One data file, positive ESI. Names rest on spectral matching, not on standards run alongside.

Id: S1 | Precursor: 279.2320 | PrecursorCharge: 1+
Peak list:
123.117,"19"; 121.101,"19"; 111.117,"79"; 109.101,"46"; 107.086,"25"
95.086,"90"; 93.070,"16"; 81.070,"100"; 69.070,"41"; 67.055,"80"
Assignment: Peaks explained: 95.086 C7H11+, 81.070 C6H9+, 67.055 C5H7+. C18H32O3, seen as [M+H-H2O]+: FA 18:2;O. The places of the oxygens and of any double bond are not determined. Observed at 338 s.

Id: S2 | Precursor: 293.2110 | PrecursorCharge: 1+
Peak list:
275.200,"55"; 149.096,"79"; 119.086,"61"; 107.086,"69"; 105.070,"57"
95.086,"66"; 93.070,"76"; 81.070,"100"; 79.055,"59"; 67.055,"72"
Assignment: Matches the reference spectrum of FA 18:3;O2: C18H30O4, ion [M+H-H2O]+. Observed at 334 s.

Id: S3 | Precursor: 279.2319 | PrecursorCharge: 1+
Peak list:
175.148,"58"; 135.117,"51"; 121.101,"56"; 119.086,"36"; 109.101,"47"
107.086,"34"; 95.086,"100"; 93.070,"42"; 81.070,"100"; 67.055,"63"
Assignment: Fragments: 109.101 C8H13+, 95.086 C7H11+, 81.070 C6H9+, 67.055 C5H7+. Lipid FA 18:2;O (C18H32O3, [M+H-H2O]+), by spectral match. Observed at 330 s.

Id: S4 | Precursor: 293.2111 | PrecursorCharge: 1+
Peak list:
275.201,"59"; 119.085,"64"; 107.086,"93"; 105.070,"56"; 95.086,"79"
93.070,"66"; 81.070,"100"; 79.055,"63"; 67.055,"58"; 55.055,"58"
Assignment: Assigned ions: 119.085 C9H11+, 107.086 C8H11+, 95.086 C7H11+, 93.070 C7H9+, 81.070 C6H9+, 79.055 C6H7+. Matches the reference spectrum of FA 18:3;O2: C18H30O4, ion [M+H-H2O]+. Observed at 338 s.

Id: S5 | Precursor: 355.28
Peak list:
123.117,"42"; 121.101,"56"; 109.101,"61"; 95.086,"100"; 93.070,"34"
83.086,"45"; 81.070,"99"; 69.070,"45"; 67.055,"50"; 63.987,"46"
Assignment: Unassigned. Observed at 338 s.

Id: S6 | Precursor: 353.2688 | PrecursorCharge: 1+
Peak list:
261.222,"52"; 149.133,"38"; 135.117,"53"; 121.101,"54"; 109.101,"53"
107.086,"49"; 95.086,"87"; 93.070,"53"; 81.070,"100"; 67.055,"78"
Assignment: Fragments: 109.101 C8H13+, 95.086 C7H11+, 81.070 C6H9+, 67.055 C5H7+. Lipid MG 18:3 (C21H36O4, [M+H]+), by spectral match. Observed at 316 s.

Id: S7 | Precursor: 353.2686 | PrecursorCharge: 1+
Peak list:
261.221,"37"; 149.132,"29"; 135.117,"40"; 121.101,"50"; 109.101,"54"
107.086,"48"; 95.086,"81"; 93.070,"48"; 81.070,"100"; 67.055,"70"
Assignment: Peaks explained: 95.086 C7H11+, 81.070 C6H9+, 67.055 C5H7+. [M+H]+ of MG 18:3, C21H36O4; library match, given at the level the spectrum supports. The chain is known only by its carbons and double bonds. Observed at 335 s.

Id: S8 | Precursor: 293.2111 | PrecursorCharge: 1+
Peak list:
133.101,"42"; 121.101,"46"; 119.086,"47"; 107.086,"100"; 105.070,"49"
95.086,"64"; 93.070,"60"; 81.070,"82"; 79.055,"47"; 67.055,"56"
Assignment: Peaks explained: 107.086 C8H11+, 95.086 C7H11+, 81.070 C6H9+. C18H30O4, seen as [M+H-H2O]+: FA 18:3;O2. Observed at 326 s.

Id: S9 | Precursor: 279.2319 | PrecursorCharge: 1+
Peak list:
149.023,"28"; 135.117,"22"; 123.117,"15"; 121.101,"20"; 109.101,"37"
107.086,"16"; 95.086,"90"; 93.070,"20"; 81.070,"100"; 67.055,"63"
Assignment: Fragment formulas: 109.101 C8H13+, 107.086 C8H11+, 95.086 C7H11+, 93.070 C7H9+, 81.070 C6H9+, 67.055 C5H7+. C18H32O3, seen as [M+H-H2O]+: FA 18:2;O. Observed at 334 s.

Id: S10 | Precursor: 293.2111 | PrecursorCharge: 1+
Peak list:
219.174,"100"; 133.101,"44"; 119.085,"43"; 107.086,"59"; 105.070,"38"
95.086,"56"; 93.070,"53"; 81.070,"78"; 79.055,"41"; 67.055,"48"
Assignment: Precursor ion composition C18H29O3+; no structure assigned. Observed at 327 s.

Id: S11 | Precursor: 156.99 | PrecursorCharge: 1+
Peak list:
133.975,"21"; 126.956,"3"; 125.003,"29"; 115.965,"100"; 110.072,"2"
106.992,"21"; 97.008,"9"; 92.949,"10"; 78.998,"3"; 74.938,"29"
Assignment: No confident match or formula. Observed at 300 s.

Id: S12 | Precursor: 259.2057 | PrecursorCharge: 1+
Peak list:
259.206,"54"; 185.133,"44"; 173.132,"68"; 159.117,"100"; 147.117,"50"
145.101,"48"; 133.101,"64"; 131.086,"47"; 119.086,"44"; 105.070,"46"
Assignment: Not annotated. Observed at 317 s.

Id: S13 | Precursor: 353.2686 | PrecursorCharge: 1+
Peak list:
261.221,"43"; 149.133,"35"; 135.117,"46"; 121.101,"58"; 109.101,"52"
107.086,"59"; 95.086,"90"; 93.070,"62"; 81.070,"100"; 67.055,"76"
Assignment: Fragment formulas: 95.086 C7H11+, 93.070 C7H9+, 81.070 C6H9+, 67.055 C5H7+. Lipid MG 18:3 (C21H36O4, [M+H]+), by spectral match. Observed at 331 s.

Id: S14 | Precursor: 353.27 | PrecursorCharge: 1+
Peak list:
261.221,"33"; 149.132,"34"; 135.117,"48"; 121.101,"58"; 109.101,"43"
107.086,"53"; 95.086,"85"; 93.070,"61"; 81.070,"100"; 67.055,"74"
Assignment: Assigned ions: 95.086 C7H11+, 81.070 C6H9+, 67.055 C5H7+. C21H36O4, seen as [M+H]+: MG 18:3. Observed at 320 s.

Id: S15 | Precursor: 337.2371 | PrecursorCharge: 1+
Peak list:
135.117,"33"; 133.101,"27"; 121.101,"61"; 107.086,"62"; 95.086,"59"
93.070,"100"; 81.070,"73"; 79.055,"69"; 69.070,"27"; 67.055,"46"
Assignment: Prostaglandin H1, C20H34O5, [M+H-H2O]+, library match (level 2). SMILES CCCCCC(O)C=CC1C2CC(OO2)C1CCCCCCC(=O)O. Observed at 303 s.

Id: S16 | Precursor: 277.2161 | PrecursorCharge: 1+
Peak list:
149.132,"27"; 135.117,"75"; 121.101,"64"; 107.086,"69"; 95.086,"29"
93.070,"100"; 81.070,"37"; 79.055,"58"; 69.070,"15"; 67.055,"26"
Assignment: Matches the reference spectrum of FA 18:3;O: C18H30O3, ion [M+H-H2O]+. Observed at 319 s.

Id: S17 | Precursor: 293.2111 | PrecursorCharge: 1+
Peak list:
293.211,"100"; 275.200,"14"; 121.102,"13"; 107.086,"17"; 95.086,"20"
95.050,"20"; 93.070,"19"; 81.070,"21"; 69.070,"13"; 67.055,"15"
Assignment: Peaks explained: 95.086 C7H11+, 95.050 C6H7O+, 81.070 C6H9+. FA 18:3;O2, C18H30O4, [M+H-H2O]+ (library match). Observed at 324 s.

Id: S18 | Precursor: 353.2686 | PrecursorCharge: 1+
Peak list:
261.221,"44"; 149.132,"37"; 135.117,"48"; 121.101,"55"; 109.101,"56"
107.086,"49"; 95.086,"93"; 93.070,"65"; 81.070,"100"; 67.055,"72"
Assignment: Fragment formulas: 109.101 C8H13+, 107.086 C8H11+, 95.086 C7H11+, 93.070 C7H9+, 81.070 C6H9+, 67.055 C5H7+. Lipid MG 18:3 (C21H36O4, [M+H]+), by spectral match. The chain is known only by its carbons and double bonds. Observed at 328 s.

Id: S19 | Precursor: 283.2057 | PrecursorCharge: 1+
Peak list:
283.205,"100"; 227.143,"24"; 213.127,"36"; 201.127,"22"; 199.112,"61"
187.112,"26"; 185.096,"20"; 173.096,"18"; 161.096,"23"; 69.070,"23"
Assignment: No confident match or formula. Observed at 313 s.

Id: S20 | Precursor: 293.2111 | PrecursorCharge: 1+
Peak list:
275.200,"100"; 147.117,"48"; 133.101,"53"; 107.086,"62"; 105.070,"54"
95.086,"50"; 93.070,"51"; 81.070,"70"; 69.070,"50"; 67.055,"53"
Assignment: Fragment formulas: 275.200 C18H27O2+, 107.086 C8H11+, 105.070 C8H9+, 93.070 C7H9+, 81.070 C6H9+, 67.055 C5H7+. Lipid FA 18:2;O3 (C18H32O5, [M+H-2H2O]+), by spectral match. Only the carbons, unsaturation and extra oxygens of the chain are known. Observed at 309 s.

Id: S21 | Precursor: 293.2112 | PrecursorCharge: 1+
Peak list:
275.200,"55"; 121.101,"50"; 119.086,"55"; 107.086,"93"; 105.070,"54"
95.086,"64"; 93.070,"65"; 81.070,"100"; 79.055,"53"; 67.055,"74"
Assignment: Peaks explained: 275.200 C18H27O2+, 107.086 C8H11+, 95.086 C7H11+, 93.070 C7H9+, 81.070 C6H9+, 67.055 C5H7+. [M+H-H2O]+ of FA 18:3;O2, C18H30O4; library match, given at the level the spectrum supports. Observed at 331 s.

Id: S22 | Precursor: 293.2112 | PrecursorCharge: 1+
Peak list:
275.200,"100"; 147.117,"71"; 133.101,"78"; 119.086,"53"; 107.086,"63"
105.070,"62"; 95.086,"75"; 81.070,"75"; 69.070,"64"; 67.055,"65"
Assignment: Losses: H2O (water) to 275.200. [M+H-2H2O]+ of FA 18:2;O3, C18H32O5; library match, given at the level the spectrum supports. Observed at 308 s.

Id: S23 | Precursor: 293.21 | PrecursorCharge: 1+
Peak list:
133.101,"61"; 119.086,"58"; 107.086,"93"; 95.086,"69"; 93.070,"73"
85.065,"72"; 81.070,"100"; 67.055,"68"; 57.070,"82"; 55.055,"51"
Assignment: Peaks explained: 107.086 C8H11+, 95.086 C7H11+, 93.070 C7H9+, 81.070 C6H9+, 67.055 C5H7+, 57.070 C4H9+. C18H30O4, seen as [M+H-H2O]+: FA 18:3;O2. Observed at 302 s.

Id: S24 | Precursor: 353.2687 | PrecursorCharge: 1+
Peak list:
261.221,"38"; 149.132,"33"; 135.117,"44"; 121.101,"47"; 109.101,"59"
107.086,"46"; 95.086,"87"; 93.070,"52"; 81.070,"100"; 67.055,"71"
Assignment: Fragment formulas: 95.086 C7H11+, 81.070 C6H9+, 67.055 C5H7+. C21H36O4, seen as [M+H]+: MG 18:3. Observed at 305 s.

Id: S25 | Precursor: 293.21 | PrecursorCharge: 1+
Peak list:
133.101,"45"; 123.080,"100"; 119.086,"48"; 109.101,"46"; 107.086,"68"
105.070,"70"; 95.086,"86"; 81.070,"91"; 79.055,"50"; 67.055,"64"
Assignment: Main product ions: 123.080 C8H11O+, 95.086 C7H11+, 81.070 C6H9+. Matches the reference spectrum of FA 18:2;O3: C18H32O5, ion [M+H-2H2O]+. Only the carbons, unsaturation and extra oxygens of the chain are known. Observed at 312 s.

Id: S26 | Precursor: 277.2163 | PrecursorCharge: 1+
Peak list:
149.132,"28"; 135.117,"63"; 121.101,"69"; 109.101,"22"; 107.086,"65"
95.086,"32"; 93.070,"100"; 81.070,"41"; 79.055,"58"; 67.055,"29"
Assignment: Unknown. Observed at 329 s.

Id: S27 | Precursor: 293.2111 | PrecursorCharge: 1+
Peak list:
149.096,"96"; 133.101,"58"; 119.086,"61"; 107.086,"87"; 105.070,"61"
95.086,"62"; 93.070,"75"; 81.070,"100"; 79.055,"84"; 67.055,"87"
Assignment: Peaks explained: 149.096 C10H13O+, 81.070 C6H9+, 67.055 C5H7+. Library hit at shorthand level: FA 18:3;O2 | C18H30O4 | [M+H-H2O]+. Observed at 333 s.

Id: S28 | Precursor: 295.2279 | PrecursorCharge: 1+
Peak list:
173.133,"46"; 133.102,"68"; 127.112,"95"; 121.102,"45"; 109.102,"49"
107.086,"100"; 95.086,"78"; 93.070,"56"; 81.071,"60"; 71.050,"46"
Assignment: C18H30O3, [M+H]+: FA 18:3;O or an isomer (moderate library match). Observed at 299 s.

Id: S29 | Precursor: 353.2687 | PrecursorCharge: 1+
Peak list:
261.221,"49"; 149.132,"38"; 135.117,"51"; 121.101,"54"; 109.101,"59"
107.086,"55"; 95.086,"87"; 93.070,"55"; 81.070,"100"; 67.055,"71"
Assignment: Fragment formulas: 95.086 C7H11+, 81.070 C6H9+, 67.055 C5H7+. [M+H]+ of MG 18:3, C21H36O4; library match, given at the level the spectrum supports. Observed at 313 s.

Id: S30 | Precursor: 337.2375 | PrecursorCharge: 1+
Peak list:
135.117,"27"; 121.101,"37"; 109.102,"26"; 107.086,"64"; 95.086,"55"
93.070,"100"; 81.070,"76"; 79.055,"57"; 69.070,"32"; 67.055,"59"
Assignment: Peaks explained: 107.086 C8H11+, 93.070 C7H9+, 81.070 C6H9+, 67.055 C5H7+. Level 2: Prostaglandin H1 | C20H34O5 | [M+H-H2O]+ | CCCCCC(O)C=CC1C2CC(OO2)C1CCCCCCC(=O)O. Observed at 311 s.

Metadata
Organism or sample type: Euphorbiaceae
Mass spectrometer: Q-Exactive Plus
Preparation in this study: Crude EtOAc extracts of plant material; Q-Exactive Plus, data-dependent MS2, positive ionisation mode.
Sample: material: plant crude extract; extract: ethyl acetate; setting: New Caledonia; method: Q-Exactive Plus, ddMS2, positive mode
Dataset: New Caledonian Euphorbiaceae part1
Keywords: euphorbiaceae, new-caledonia
Accession: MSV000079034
